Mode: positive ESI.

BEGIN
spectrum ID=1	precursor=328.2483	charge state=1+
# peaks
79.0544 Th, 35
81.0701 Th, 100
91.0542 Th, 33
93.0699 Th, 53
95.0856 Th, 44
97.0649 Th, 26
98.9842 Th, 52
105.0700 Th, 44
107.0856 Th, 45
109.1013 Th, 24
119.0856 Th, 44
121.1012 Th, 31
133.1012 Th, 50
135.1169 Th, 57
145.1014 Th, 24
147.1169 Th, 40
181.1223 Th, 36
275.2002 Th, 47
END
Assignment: Likely formula C18H30O4 ([M+NH4]+, ion C18H34NO4+). Confidence 0.98. It comes off at 281 s.
Assigned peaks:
- 275.2002 = C18H27O2+ (loss of 2 H2O + NH3)
- 181.1223 = C11H17O2+ (loss of C7H17NO2)
- 147.1169 = C11H15+ (loss of C7H19NO4)
- 145.1014 = C11H13+ (loss of C7H21NO4)
- 135.1169 = C10H15+ (loss of C8H19NO4)
- 133.1012 = C10H13+ (loss of C8H21NO4)
- 121.1012 = C9H13+
- 119.0856 = C9H11+
- 109.1013 = C8H13+
- 107.0856 = C8H11+
- 105.0700 = C8H9+
- 97.0649 = C6H9O+
- 95.0856 = C7H11+
- 93.0699 = C7H9+
- 91.0542 = C7H7+
- 81.0701 = C6H9+
- 79.0544 = C6H7+

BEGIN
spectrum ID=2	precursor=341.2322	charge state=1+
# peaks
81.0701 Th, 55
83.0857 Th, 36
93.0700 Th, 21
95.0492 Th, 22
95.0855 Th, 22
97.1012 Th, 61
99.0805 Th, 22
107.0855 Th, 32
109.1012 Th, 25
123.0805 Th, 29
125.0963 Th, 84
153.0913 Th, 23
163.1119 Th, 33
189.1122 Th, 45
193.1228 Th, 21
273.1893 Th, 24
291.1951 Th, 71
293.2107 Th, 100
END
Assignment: Ion formula C19H33O5+; adduct and structure open. Confidence 0.95. It comes off at 281 s.
Assigned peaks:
- 293.2107 = C18H29O3+ (loss of CH4O2)
- 291.1951 = C18H27O3+ (loss of CH6O2)
- 193.1228 = C12H17O2+ (loss of C7H16O3)
- 189.1122 = C9H17O4+ (loss of C10H16O)
- 163.1119 = C11H15O+ (loss of C8H18O4)
- 153.0913 = C9H13O2+ (loss of C10H20O3)
- 125.0963 = C8H13O+
- 123.0805 = C8H11O+
- 109.1012 = C8H13+
- 107.0855 = C8H11+
- 99.0805 = C6H11O+
- 97.1012 = C7H13+
- 95.0855 = C7H11+
- 95.0492 = C6H7O+
- 93.0700 = C7H9+
- 83.0857 = C6H11+
- 81.0701 = C6H9+

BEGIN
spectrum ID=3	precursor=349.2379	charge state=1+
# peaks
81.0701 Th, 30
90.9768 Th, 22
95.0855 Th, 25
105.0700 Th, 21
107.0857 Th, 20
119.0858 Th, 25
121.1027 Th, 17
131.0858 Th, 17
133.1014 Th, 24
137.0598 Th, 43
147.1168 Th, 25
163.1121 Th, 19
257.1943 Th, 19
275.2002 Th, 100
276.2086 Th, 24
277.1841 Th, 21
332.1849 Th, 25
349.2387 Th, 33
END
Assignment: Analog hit: FA 18:2;O3 | [M+H-2H2O]+ | delta +56.0262 | +C3H4O. Ion formula C21H33O4+. Treat the relationship as a lead only. It comes off at 278 s.
Assigned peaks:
- 349.2387 = precursor
- 275.2002 = C18H27O2+ (loss of C3H6O2)
- 163.1121 = C11H15O+ (loss of C10H18O3)
- 147.1168 = C11H15+
- 133.1014 = C10H13+
- 131.0858 = C10H11+
- 119.0858 = C9H11+
- 107.0857 = C8H11+
- 105.0700 = C8H9+
- 95.0855 = C7H11+
- 81.0701 = C6H9+

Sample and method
Source: Zea mays
Instrument: Q-Exactive
Preparation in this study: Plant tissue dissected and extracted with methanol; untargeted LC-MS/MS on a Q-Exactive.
Run details: extract: methanol; material: corn plant tissue; treatment: untreated control
Project: Corn-Bacillus Interaction V
